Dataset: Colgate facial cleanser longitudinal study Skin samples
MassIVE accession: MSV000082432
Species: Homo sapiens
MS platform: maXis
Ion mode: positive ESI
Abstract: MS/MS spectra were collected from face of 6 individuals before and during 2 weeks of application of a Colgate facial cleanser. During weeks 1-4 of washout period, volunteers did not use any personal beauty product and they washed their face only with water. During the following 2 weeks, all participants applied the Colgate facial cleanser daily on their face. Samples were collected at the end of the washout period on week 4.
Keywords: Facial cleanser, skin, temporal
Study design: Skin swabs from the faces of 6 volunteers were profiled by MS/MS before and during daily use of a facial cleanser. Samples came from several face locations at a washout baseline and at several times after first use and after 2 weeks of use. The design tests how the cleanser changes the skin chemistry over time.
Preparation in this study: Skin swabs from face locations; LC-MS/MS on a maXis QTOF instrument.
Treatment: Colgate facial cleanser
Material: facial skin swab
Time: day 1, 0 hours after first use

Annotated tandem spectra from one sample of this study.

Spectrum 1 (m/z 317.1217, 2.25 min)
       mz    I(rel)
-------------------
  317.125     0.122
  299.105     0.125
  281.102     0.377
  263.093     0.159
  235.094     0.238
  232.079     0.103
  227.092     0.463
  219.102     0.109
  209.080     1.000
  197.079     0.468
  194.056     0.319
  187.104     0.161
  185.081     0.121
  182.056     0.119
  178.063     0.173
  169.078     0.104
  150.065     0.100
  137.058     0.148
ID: Assigned ions: 281.102 C14H17O6+, 235.094 C13H15O4+, 227.092 C11H15O5+, 209.080 C11H13O4+. C14H21O8+; most likely C14H20O8 as [M+H]+. No structure assigned.

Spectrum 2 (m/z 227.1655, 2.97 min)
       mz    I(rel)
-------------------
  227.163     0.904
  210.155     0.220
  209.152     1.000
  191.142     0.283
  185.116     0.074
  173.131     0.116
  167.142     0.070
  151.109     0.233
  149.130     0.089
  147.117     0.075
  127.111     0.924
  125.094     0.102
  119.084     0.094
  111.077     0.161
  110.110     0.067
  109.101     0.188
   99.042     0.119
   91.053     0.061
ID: C13H23O3+; most likely C13H22O3 as [M+H]+. No structure assigned.

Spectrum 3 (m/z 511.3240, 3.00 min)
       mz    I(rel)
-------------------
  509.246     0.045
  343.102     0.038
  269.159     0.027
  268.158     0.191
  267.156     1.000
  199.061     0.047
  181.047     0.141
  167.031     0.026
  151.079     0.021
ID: Fragment formulas: 199.061 C9H11O5+, 181.047 C7H10NaO4+. Composition C26H48NaO8+; not identified further.
